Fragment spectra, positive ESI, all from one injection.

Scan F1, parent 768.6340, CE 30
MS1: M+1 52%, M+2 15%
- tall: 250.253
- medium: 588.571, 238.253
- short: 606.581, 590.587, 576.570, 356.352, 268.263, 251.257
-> Likely formula C45H85NO8 ([M+H]+, ion C45H86NO8+). RT 16.1 min.
Peak formulas, by exact mass: 238.253 C16H32N+ | 250.253 C17H32N+ | 268.263 C17H34NO+ | 576.570 C38H74NO2+ | 588.571 C39H74NO2+ | 590.587 C39H76NO2+ | 606.581 C39H76NO3+

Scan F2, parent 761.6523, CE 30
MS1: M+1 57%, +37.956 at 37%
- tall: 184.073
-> Lipid: SM 38:0;O2 (C43H89N2O6P, [M+H]+). RT 16.1 min.
Peak formulas, by exact mass: 184.073 C5H15NO4P+

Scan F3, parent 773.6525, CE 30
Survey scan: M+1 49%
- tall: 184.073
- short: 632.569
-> [M+H]+ of SM 39:1;O2, C44H89N2O6P (rule-based lipid annotation). RT 16.1 min.
Peak formulas, by exact mass: 184.073 C5H15NO4P+

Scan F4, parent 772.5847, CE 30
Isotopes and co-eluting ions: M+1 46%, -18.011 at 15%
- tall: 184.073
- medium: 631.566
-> Composition C43H83NO8P+; not identified further. RT 16.1 min.
Peak formulas, by exact mass: 184.073 C5H15NO4P+ | 631.566 C41H75O4+

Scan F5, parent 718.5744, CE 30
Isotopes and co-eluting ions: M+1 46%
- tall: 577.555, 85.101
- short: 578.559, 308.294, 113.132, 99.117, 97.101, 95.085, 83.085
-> Composition C40H81NO7P+; not identified further. RT 16.1 min.
Peak formulas, by exact mass: 85.101 C6H13+ | 99.117 C7H15+ | 113.132 C8H17+ | 308.294 C20H38NO+ | 577.555 C38H73O3+

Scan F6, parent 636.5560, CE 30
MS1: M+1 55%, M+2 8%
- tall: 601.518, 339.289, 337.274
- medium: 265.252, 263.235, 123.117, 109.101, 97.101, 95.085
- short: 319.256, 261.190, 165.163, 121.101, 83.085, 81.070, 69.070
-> Fragments are those of a diacylglycerol. Mass fits DG 18:1_18:2, C39H70O5, as [M+NH4]+. RT 16.1 min.
Peak formulas, by exact mass: 69.070 C5H9+ | 81.070 C6H9+ | 83.085 C6H11+ | 95.085 C7H11+ | 97.101 C7H13+ | 109.101 C8H13+ | 121.101 C9H13+ | 123.117 C9H15+ | 165.163 C12H21+ | 263.235 C18H31O+ | 265.252 C18H33O+ | 337.274 C21H37O3+ | 339.289 C21H39O3+ | 601.518 C39H69O4+ (H2O + NH3 lost)

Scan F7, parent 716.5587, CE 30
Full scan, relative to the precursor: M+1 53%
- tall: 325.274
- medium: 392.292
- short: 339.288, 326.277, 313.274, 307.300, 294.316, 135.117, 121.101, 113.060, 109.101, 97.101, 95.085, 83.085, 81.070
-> Composition C40H79NO7P+; not identified further. RT 16.1 min.
Peak formulas, by exact mass: 81.070 C6H9+ | 83.085 C6H11+ | 95.085 C7H11+ | 97.101 C7H13+ | 109.101 C8H13+ | 113.060 C6H9O2+ | 135.117 C10H15+ | 294.316 C20H40N+ | 313.274 C19H37O3+ | 325.274 C20H37O3+ | 339.288 C21H39O3+ | 392.292 C20H43NO4P+

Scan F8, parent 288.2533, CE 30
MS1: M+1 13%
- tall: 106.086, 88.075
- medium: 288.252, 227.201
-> [M+H]+ of C16H33NO3: Lauryl diethanolamide, CCCCCCCCCCCC(=O)N(CCO)CCO, or an isomer much like it. RT 16.1 min.
Candidates for C16H33NO3 [M+H]+, with the chance of each: 16% Lauryl diethanolamide, CCCCCCCCCCCC(=O)N(CCO)CCO | 84% something else
Peak formulas, by exact mass: 88.075 C4H10NO+ | 106.086 C4H12NO2+ | 288.252 C16H34NO3+ precursor

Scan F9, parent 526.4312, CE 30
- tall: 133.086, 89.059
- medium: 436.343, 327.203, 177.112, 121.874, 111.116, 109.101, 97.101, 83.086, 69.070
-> Likely formula C27H56O8 ([M+NH4]+, ion C27H60NO8+). Likely class: Organooxygen compounds. RT 16.1 min.
Candidates for C27H56O8 [M+NH4]+, with the chance of each: 19% CCCCCCCCCCCCCOCCOCCOCCOCCOCCOCCOCCO | 10% CCCCCCCCCCCC(C)OCCOCCOCCOCCOCCOCCOCCO (in silico) | 71% something else
Peak formulas, by exact mass: 69.070 C5H9+ | 83.086 C6H11+ | 97.101 C7H13+ | 109.101 C8H13+ | 111.116 C8H15+

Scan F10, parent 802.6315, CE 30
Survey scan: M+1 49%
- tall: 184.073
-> [M+H]+ of PC 37:1, C45H88NO8P. RT 16.1 min.
Peak formulas, by exact mass: 184.073 C5H15NO4P+

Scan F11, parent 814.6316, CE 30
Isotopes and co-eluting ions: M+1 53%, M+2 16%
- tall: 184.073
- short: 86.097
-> Likely formula C46H88NO8P ([M+H]+, ion C46H89NO8P+). RT 16.1 min.
Peak formulas, by exact mass: 184.073 C5H15NO4P+

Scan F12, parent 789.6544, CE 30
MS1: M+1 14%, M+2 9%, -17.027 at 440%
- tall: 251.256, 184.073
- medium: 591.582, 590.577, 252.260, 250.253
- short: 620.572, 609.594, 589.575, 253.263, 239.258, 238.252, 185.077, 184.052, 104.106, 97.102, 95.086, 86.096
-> Unknown. RT 16.1 min.

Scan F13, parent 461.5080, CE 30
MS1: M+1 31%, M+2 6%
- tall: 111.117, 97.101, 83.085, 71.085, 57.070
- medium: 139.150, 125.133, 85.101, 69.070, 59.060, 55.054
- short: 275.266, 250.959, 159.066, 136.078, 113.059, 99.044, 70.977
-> Precursor ion composition C33H65+; no structure assigned. RT 16.1 min.
Peak formulas, by exact mass: 55.054 C4H7+ | 57.070 C4H9+ | 69.070 C5H9+ | 71.085 C5H11+ | 83.085 C6H11+ | 85.101 C6H13+ | 97.101 C7H13+ | 111.117 C8H15+ | 125.133 C9H17+

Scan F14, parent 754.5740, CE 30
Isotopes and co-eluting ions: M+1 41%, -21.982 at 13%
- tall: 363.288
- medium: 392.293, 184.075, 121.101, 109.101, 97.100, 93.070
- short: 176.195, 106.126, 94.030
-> Composition C43H81NO7P+; not identified further. RT 16.1 min.
Peak formulas, by exact mass: 93.070 C7H9+ | 97.100 C7H13+ | 109.101 C8H13+ | 121.101 C9H13+ | 184.075 C12H10NO+ | 363.288 C23H39O3+ | 392.293 C27H38NO+

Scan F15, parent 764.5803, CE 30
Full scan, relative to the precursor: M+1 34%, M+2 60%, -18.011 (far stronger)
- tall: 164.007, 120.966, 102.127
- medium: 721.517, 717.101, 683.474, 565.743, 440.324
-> Unknown. RT 16.2 min.

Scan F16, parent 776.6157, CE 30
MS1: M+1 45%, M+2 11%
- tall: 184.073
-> [M+H]+ of PC 35:0, C43H86NO8P. RT 16.2 min.
Peak formulas, by exact mass: 184.073 C5H15NO4P+

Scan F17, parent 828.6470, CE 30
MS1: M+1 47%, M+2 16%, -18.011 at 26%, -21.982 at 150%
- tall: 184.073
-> Ion formula probably C47H91NO8P+. RT 16.2 min.
Peak formulas, by exact mass: 184.073 C5H15NO4P+

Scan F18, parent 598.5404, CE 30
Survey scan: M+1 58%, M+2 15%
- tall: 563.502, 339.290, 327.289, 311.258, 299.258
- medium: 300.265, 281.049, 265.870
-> Fragments are those of a diacylglycerol. Mass fits DG 33:1, C36H68O5, as [M+NH4]+. RT 16.2 min.
Peak formulas, by exact mass: 299.258 C18H35O3+ | 311.258 C19H35O3+ | 327.289 C20H39O3+ | 563.502 C36H67O4+ (H2O + NH3 lost)

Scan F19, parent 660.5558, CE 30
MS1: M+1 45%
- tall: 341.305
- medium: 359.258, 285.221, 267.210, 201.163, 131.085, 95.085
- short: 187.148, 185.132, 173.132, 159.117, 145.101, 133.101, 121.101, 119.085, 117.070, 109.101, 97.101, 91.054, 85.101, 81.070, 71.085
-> Likely formula C41H70O5 ([M+NH4]+, ion C41H74NO5+). Likely class: Glycerolipids. RT 16.2 min.
Peak formulas, by exact mass: 71.085 C5H11+ | 81.070 C6H9+ | 85.101 C6H13+ | 91.054 C7H7+ | 95.085 C7H11+ | 97.101 C7H13+ | 109.101 C8H13+ | 117.070 C9H9+ | 119.085 C9H11+ | 121.101 C9H13+ | 131.085 C10H11+ | 133.101 C10H13+ | 145.101 C11H13+ | 159.117 C12H15+ | 173.132 C13H17+ | 185.132 C14H17+ | 187.148 C14H19+ | 201.163 C15H21+ | 267.210 C20H27+ | 285.221 C20H29O+ | 341.305 C21H41O3+ | 359.258 C23H35O3+

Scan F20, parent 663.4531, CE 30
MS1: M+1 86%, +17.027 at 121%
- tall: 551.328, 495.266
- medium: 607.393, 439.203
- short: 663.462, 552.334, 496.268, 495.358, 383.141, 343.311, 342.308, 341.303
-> Putatively Tris(2,4-di-tert-butylphenyl)phosphate (C42H63O4P, [M+H]+): CC(C)(C)c1ccc(OP(=O)(Oc2ccc(C(C)(C)C)cc2C(C)(C)C)Oc2ccc(C(C)(C)C)cc2C(C)(C)C)c(C(C)(C)C)c1. RT 16.2 min.
Peak formulas, by exact mass: 383.141 C22H24O4P+ | 439.203 C26H32O4P+ | 495.266 C30H40O4P+ | 551.328 C34H48O4P+

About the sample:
Sample origin: Caenorhabditis elegans
MS platform: Thermo Orbitrap ID-X Tribrid
This injection: method: positive mode lipidomics, C18; material: whole worms (day 1 adults); time: day 1 adult; medium: NGM plates with OP50, 51 mM NaCl; genotype: wild type; sample source: C.Elegans tissue
Project: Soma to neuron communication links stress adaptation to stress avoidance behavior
